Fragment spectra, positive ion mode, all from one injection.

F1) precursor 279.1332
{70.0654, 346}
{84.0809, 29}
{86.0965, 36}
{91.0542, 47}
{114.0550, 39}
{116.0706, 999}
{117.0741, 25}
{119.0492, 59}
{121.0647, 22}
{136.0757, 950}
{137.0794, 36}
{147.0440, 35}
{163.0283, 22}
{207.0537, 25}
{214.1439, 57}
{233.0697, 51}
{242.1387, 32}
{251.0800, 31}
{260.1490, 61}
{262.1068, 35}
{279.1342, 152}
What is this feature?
tyrosyl-proline, C14H18N2O4, [M+H]+, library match (level 2). SMILES NC(Cc1ccc(O)cc1)C(=O)N1CCCC1C(=O)O. RT 0.6 min.
Assigned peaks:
- 279.1342 C14H19N2O4+ precursor
- 262.1068 C14H16NO4+ loss of NH3
- 147.0440 C9H7O2+
- 136.0757 C8H10NO+ tyrosine immonium
- 121.0647 C8H9O+
- 119.0492 C8H7O+
- 116.0706 C5H10NO2+
- 114.0550 C5H8NO2+
- 91.0542 C7H7+ benzyl/tropylium
- 86.0965 C5H12N+
- 84.0809 C5H10N+
- 70.0654 C4H8N+ pyrrolinium (proline/pyrrolidine immonium)

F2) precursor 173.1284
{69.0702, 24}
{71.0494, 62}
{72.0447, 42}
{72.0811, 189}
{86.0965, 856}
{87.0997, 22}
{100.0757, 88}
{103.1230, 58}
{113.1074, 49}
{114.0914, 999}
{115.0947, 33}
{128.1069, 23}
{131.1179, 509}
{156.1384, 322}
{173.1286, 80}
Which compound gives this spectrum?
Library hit: N-(4-acetamidobutyl)acetamide; C8H16N2O2; [M+H]+; CC(=O)NCCCCNC(C)=O. RT 0.5 min.
Assigned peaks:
- 173.1286 C8H17N2O2+ precursor
- 131.1179 C6H15N2O+ loss of C2H2O
- 128.1069 C7H14NO+ loss of CH3NO
- 114.0914 C6H12NO+ loss of C2H5NO
- 113.1074 C6H13N2+ loss of C2H4O2
- 103.1230 C5H15N2+ loss of C3H2O2
- 100.0757 C5H10NO+ loss of C3H7NO
- 86.0965 C5H12N+ loss of C3H5NO2
- 72.0811 C4H10N+
- 72.0447 C3H6NO+
- 71.0494 C4H7O+
- 69.0702 C5H9+

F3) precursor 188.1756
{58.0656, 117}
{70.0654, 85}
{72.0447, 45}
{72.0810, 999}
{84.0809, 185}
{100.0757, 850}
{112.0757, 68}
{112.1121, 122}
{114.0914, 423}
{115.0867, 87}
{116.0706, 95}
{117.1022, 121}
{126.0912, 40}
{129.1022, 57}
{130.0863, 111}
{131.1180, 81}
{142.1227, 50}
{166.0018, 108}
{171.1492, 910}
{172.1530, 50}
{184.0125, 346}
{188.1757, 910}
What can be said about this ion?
[M+H]+, C9H21N3O, C(CCN)CNCCCNC(C)=O, N1-Acetylspermidine [level 2]. RT 0.3 min.
Assigned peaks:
- 188.1757 C9H22N3O+ precursor
- 171.1492 C9H19N2O+ loss of NH3
- 142.1227 C8H16NO+ loss of CH6N2
- 131.1180 C6H15N2O+ loss of C3H7N
- 129.1022 C6H13N2O+ loss of C3H9N
- 117.1022 C5H13N2O+ loss of C4H9N
- 114.0914 C6H12NO+ loss of C3H10N2
- 112.1121 C7H14N+ loss of C2H8N2O
- 100.0757 C5H10NO+ loss of C4H12N2
- 84.0809 C5H10N+
- 72.0810 C4H10N+
- 72.0447 C3H6NO+
- 70.0654 C4H8N+
- 58.0656 C3H8N+

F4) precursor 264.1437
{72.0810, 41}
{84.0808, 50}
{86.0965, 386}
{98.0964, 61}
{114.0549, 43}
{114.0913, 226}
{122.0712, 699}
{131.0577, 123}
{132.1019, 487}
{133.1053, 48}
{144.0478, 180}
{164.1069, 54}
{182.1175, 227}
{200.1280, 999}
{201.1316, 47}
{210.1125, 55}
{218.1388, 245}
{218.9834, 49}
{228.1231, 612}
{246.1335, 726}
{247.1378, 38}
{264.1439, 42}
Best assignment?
C11H22NO6+; most likely C11H21NO6 as [M+H]+. No structure assigned. (p = 0.97). RT 0.4 min.
Ranked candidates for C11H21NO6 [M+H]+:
- CC(C)CC(NCC(=O)C(O)C(O)CO)C(=O)O 0.19
- CC(C)CC(NCC1(O)OCC(O)C1O)C(=O)O (in silico) 0.06
- none of these 0.75
Assigned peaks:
- 264.1439 C11H22NO6+ precursor
- 246.1335 C11H20NO5+ loss of H2O
- 228.1231 C11H18NO4+ loss of 2 H2O
- 218.1388 C10H20NO4+ loss of CH2O2
- 210.1125 C11H16NO3+ loss of 3 H2O
- 200.1280 C10H18NO3+ loss of CH2O2 + H2O
- 182.1175 C10H16NO2+ loss of CH6O4
- 164.1069 C10H14NO+
- 132.1019 C6H14NO2+
- 114.0913 C6H12NO+
- 114.0549 C5H8NO2+
- 98.0964 C6H12N+
- 86.0965 C5H12N+
- 84.0808 C5H10N+
- 72.0810 C4H10N+

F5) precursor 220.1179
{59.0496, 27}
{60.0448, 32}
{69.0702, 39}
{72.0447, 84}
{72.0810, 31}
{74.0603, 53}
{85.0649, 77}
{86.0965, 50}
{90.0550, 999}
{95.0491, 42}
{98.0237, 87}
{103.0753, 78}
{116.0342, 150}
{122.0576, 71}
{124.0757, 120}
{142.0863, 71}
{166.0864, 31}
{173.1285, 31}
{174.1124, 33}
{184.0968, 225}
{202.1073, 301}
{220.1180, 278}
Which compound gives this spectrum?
Level 2: pantothenic acid | C9H17NO5 | [M+H]+ | CC(C)(CO)C(O)C(=O)NCCC(=O)O. RT 0.4 min.
Assigned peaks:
- 220.1180 C9H18NO5+ precursor
- 202.1073 C9H16NO4+ loss of H2O
- 184.0968 C9H14NO3+ loss of 2 H2O
- 174.1124 C8H16NO3+ loss of CH2O2
- 166.0864 C9H12NO2+ loss of 3 H2O
- 142.0863 C7H12NO2+ loss of C2H6O3
- 124.0757 C7H10NO+ loss of C2H8O4
- 116.0342 C4H6NO3+
- 103.0753 C5H11O2+
- 98.0237 C4H4NO2+
- 95.0491 C6H7O+
- 90.0550 C3H8NO2+
- 86.0965 C5H12N+
- 85.0649 C5H9O+
- 72.0447 C3H6NO+
- 69.0702 C5H9+
- 59.0496 C3H7O+

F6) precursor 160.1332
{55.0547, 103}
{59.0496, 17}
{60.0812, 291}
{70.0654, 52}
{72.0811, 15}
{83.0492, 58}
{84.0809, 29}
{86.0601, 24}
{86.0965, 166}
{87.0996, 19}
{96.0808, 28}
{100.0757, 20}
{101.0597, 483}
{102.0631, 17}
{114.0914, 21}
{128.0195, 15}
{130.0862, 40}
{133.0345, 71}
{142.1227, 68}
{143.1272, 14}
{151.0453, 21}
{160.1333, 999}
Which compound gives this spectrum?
Ion formula C8H18NO2+; adduct and structure open. (p = 1.00). RT 0.3 min.
Assigned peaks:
- 160.1333 C8H18NO2+ precursor
- 142.1227 C8H16NO+ loss of H2O
- 130.0862 C6H12NO2+ loss of C2H6
- 114.0914 C6H12NO+ loss of C2H6O
- 101.0597 C5H9O2+ loss of C3H9N
- 100.0757 C5H10NO+ loss of C3H8O
- 96.0808 C6H10N+ loss of C2H8O2
- 86.0965 C5H12N+ loss of C3H6O2
- 86.0601 C4H8NO+ loss of C4H10O
- 84.0809 C5H10N+ loss of C3H8O2
- 83.0492 C5H7O+ loss of C3H11NO
- 70.0654 C4H8N+ loss of C4H10O2
- 60.0812 C3H10N+
- 55.0547 C4H7+

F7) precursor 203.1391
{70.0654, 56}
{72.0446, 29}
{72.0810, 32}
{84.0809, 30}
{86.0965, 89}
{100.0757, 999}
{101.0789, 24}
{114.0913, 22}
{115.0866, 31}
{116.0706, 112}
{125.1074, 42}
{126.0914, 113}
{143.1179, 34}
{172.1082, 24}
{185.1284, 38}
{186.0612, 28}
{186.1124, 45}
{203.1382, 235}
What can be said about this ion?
Ion formula C9H19N2O3+; adduct and structure open. (p = 1.00). RT 0.3 min.
Assigned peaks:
- 203.1382 C9H19N2O3+ precursor
- 186.1124 C9H16NO3+ loss of NH3
- 126.0914 C7H12NO+ loss of C2H7NO2
- 125.1074 C7H13N2+ loss of C2H6O3
- 116.0706 C5H10NO2+ loss of C4H9NO
- 100.0757 C5H10NO+
- 86.0965 C5H12N+
- 70.0654 C4H8N+

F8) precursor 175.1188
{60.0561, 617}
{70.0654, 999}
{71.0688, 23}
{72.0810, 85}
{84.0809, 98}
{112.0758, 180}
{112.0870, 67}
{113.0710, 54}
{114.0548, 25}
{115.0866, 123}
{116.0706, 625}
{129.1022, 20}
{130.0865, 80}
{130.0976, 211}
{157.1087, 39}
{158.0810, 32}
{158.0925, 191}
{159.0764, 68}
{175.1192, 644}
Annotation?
[M+H]+, C6H14N4O2, N=C(N)NCCCC(N)C(=O)O, Arginine [level 2]. RT 0.3 min.
Assigned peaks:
- 175.1192 C6H15N4O2+ precursor
- 158.0925 C6H12N3O2+ loss of NH3
- 157.1087 C6H13N4O+ loss of H2O
- 130.0976 C5H12N3O+ loss of CH3NO
- 116.0706 C5H10NO2+ loss of CH5N3
- 115.0866 C5H11N2O+ loss of CH4N2O
- 113.0710 C5H9N2O+ loss of CH6N2O
- 112.0870 C5H10N3+ loss of CH5NO2
- 72.0810 C4H10N+
- 70.0654 C4H8N+

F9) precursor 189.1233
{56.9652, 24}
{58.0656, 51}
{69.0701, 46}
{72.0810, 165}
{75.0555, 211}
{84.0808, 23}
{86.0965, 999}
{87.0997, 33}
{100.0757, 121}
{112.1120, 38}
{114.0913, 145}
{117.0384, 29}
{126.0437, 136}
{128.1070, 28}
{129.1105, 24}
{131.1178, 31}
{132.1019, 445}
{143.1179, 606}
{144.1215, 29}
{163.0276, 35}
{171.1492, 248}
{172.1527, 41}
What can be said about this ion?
C8H17N2O3+; most likely C8H16N2O3 as [M+H]+. No structure assigned. Likely class: Carboxylic acids and derivatives. (p = 0.93). RT 0.5 min.
Ranked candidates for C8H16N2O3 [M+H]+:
- Gly-Ile, CCC(C)C(NC(=O)CN)C(=O)O 0.17
- Gly-Leu, CC(C)CC(NC(=O)CN)C(=O)O 0.09
- none of these 0.74
Assigned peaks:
- 143.1179 C7H15N2O+ loss of CH2O2
- 132.1019 C6H14NO2+ loss of C2H3NO
- 114.0913 C6H12NO+ loss of C2H5NO2
- 100.0757 C5H10NO+ loss of C3H7NO2
- 86.0965 C5H12N+
- 75.0555 C2H7N2O+
- 72.0810 C4H10N+
- 69.0701 C5H9+
- 58.0656 C3H8N+

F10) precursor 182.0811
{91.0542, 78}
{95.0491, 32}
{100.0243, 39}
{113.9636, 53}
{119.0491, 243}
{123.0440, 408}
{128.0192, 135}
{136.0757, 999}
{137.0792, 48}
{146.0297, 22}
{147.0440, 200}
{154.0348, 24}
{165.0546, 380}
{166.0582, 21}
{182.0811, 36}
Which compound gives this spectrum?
C9H11NO3, seen as [M+H]+. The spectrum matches Tyrosine, NC(Cc1ccc(O)cc1)C(=O)O (MSI level 2). RT 0.3 min.
Assigned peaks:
- 182.0811 C9H12NO3+ precursor
- 165.0546 C9H9O3+ loss of NH3
- 147.0440 C9H7O2+ loss of H2O + NH3
- 136.0757 C8H10NO+ loss of CH2O2
- 123.0440 C7H7O2+ loss of C2H5NO
- 119.0491 C8H7O+ loss of CH5NO2
- 95.0491 C6H7O+ loss of C3H5NO2
- 91.0542 C7H7+ loss of C2H5NO3

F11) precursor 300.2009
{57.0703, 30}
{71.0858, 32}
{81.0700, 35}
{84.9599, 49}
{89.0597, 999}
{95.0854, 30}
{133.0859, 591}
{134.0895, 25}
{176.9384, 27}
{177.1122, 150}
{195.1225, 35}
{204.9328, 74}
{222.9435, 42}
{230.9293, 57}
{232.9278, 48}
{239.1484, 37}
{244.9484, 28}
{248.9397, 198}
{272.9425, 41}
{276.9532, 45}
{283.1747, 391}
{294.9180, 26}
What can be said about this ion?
Best structure, with high confidence: Hexaethylene glycol, OCCOCCOCCOCCOCCOCCO (C12H26O7, [M+NH4]+). (p = 0.91). RT 0.2 min.
Ranked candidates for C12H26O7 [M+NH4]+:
- Hexaethylene glycol, OCCOCCOCCOCCOCCOCCO 0.91
- none of these 0.09
Assigned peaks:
- 283.1747 C12H27O7+ loss of NH3
- 89.0597 C4H9O2+

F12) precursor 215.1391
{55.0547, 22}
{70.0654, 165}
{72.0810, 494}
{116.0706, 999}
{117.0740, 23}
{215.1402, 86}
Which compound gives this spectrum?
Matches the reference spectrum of Valylproline. Formula C10H18N2O3, ion [M+H]+, structure C(N)(C(=O)N1CCCC1C(=O)O)C(C)C. RT 0.5 min.
Assigned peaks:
- 215.1402 C10H19N2O3+ precursor
- 116.0706 C5H10NO2+ loss of C5H9NO
- 72.0810 C4H10N+ valine immonium
- 70.0654 C4H8N+ pyrrolinium (proline/pyrrolidine immonium)
- 55.0547 C4H7+

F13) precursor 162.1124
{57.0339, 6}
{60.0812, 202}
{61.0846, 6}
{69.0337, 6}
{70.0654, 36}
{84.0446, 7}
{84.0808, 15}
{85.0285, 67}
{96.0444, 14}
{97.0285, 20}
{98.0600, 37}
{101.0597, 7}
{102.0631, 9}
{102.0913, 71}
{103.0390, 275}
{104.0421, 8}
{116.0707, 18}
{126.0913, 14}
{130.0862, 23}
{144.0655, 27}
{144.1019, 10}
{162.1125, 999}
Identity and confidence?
Ion formula C7H16NO3+; adduct and structure open. (p = 1.00). RT 0.3 min.
Assigned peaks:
- 162.1125 C7H16NO3+ precursor
- 130.0862 C6H12NO2+ loss of CH4O
- 126.0913 C7H12NO+ loss of 2 H2O
- 116.0707 C5H10NO2+ loss of C2H6O
- 103.0390 C4H7O3+ loss of C3H9N
- 102.0913 C5H12NO+ loss of C2H4O2
- 98.0600 C5H8NO+ loss of C2H8O2
- 96.0444 C5H6NO+ loss of C2H10O2
- 85.0285 C4H5O2+ loss of C3H11NO
- 84.0808 C5H10N+ loss of C2H6O3
- 70.0654 C4H8N+ loss of C3H8O3
- 60.0812 C3H10N+

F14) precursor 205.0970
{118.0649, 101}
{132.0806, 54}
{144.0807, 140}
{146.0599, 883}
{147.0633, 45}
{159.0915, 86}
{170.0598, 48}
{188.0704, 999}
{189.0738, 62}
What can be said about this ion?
Tryptophan, C11H12N2O2, [M+H]+, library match (level 2). SMILES C(N)(Cc1c[nH]c2ccccc12)C(=O)O Alternative with the same formula: O=C(O)CNCc1c[nH]c2ccccc12. RT 0.8 min.
Assigned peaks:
- 188.0704 C11H10NO2+ loss of NH3
- 170.0598 C11H8NO+ loss of H2O + NH3
- 159.0915 C10H11N2+ loss of CH2O2
- 146.0599 C9H8NO+ loss of C2H5NO
- 144.0807 C10H10N+ loss of CH3NO2
- 132.0806 C9H10N+ loss of C2H3NO2
- 118.0649 C8H8N+ loss of C3H5NO2

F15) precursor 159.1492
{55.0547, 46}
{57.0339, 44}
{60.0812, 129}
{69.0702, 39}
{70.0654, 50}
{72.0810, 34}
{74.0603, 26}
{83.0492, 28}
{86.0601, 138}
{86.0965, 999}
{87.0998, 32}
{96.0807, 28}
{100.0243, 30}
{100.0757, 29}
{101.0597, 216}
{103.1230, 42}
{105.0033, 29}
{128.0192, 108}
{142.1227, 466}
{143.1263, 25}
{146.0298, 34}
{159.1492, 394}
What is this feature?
Neutral formula C8H18N2O ([M+H]+); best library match C3:0 Cadaverine, SMILES CCC(=O)NCCCCCN. RT 0.3 min.
Assigned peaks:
- 159.1492 C8H19N2O+ precursor
- 142.1227 C8H16NO+ loss of NH3
- 103.1230 C5H15N2+ loss of C3H4O
- 100.0757 C5H10NO+ loss of C3H9N
- 86.0965 C5H12N+ loss of C3H7NO
- 86.0601 C4H8NO+ loss of C4H11N
- 83.0492 C5H7O+ loss of C3H12N2
- 74.0603 C3H8NO+ loss of C5H11N
- 72.0810 C4H10N+ loss of C4H9NO
- 70.0654 C4H8N+ loss of C4H11NO
- 69.0702 C5H9+ loss of C3H10N2O
- 60.0812 C3H10N+ loss of C5H9NO
- 57.0339 C3H5O+
- 55.0547 C4H7+

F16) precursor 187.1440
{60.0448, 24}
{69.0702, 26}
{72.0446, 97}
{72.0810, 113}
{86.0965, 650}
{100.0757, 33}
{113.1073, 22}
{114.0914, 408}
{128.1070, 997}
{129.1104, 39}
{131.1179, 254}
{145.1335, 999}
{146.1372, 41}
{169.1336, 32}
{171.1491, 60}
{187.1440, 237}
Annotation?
N-(5-acetamidopentyl)acetamide, C9H18N2O2, [M+H]+, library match (level 2). SMILES CC(=O)NCCCCCNC(C)=O. RT 0.5 min.
Assigned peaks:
- 187.1440 C9H19N2O2+ precursor
- 169.1336 C9H17N2O+ loss of H2O
- 145.1335 C7H17N2O+ loss of C2H2O
- 131.1179 C6H15N2O+ loss of C3H4O
- 128.1070 C7H14NO+ loss of C2H5NO
- 114.0914 C6H12NO+ loss of C3H7NO
- 113.1073 C6H13N2+ loss of C3H6O2
- 100.0757 C5H10NO+ loss of C4H9NO
- 86.0965 C5H12N+
- 72.0810 C4H10N+
- 72.0446 C3H6NO+
- 69.0702 C5H9+
- 60.0448 C2H6NO+

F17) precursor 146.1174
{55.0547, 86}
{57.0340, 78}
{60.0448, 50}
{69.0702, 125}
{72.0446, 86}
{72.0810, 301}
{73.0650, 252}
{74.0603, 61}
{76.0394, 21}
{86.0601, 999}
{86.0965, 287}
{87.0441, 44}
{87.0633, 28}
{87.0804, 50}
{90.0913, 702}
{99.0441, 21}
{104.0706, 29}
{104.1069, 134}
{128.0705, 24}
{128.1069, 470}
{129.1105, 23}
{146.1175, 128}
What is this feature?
Ion formula C7H16NO2+; adduct and structure open. (p = 1.00). RT 0.4 min.
Assigned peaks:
- 146.1175 C7H16NO2+ precursor
- 128.1069 C7H14NO+ loss of H2O
- 104.1069 C5H14NO+ loss of C2H2O
- 90.0913 C4H12NO+ loss of C3H4O
- 87.0804 C5H11O+ loss of C2H5NO
- 87.0441 C4H7O2+ loss of C3H9N
- 86.0965 C5H12N+ loss of C2H4O2
- 86.0601 C4H8NO+ loss of C3H8O
- 74.0603 C3H8NO+ loss of C4H8O
- 73.0650 C4H9O+ loss of C3H7NO
- 72.0810 C4H10N+ loss of C3H6O2
- 72.0446 C3H6NO+ loss of C4H10O
- 69.0702 C5H9+ loss of C2H7NO2
- 60.0448 C2H6NO+ loss of C5H10O
- 57.0340 C3H5O+ loss of C4H11NO
- 55.0547 C4H7+ loss of C3H9NO2

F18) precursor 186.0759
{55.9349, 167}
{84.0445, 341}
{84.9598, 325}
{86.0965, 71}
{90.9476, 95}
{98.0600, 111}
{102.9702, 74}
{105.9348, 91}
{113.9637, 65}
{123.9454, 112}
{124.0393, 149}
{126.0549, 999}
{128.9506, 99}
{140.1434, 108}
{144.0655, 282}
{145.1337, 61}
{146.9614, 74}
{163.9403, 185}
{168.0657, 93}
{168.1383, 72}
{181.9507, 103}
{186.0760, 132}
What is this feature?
Ion formula C8H12NO4+; adduct and structure open. (p = 1.00). RT 0.1 min.
Ranked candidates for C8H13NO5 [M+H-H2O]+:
- CC(=O)NC1C2OCC(O2)C(O)C1O 0.17
- none of these 0.83
Assigned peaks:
- 186.0760 C8H12NO4+ precursor
- 168.0657 C8H10NO3+ loss of H2O
- 144.0655 C6H10NO3+ loss of C2H2O
- 126.0549 C6H8NO2+ loss of C2H4O2
- 124.0393 C6H6NO2+ loss of C2H6O2
- 98.0600 C5H8NO+ loss of C3H4O3
- 86.0965 C5H12N+ loss of C3O4
- 84.0445 C4H6NO+

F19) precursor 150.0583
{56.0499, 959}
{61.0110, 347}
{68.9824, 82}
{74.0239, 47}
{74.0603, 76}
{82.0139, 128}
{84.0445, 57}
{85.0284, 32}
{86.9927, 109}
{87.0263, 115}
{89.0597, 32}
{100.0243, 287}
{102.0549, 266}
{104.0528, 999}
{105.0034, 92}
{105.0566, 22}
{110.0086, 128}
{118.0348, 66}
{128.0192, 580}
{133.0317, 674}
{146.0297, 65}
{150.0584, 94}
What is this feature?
C5H11NO2S, [M+H]+: Methionine or an isomer (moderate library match). O=C(O)C(N)CCSC. RT 0.4 min.
Assigned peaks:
- 150.0584 C5H12NO2S+ precursor
- 133.0317 C5H9O2S+ loss of NH3
- 104.0528 C4H10NS+ loss of CH2O2
- 102.0549 C4H8NO2+ loss of CH4S
- 87.0263 C4H7S+ loss of CH5NO2
- 85.0284 C4H5O2+ loss of CH7NS
- 84.0445 C4H6NO+ loss of CH6OS
- 74.0603 C3H8NO+ loss of C2H4OS
- 74.0239 C2H4NO2+ loss of C3H8S
- 61.0110 C2H5S+ loss of C3H7NO2
- 56.0499 C3H6N+ loss of C2H6O2S

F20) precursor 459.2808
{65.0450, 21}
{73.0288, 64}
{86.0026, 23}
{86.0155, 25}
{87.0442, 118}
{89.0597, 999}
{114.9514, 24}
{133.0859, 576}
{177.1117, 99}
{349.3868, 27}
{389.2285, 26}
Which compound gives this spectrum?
Best structure, with high confidence: decaethylene glycol, OCCOCCOCCOCCOCCOCCOCCOCCOCCOCCO (C20H42O11, [M+H]+). (p = 0.92). RT 0.2 min.
Ranked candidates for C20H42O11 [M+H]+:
- decaethylene glycol, OCCOCCOCCOCCOCCOCCOCCOCCOCCOCCO 0.92
- none of these 0.08
Assigned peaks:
- 177.1117 C8H17O4+
- 89.0597 C4H9O2+
- 87.0442 C4H7O2+
- 73.0288 C3H5O2+

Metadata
Source: Homo sapiens
Acquired on: Q Exactive
Study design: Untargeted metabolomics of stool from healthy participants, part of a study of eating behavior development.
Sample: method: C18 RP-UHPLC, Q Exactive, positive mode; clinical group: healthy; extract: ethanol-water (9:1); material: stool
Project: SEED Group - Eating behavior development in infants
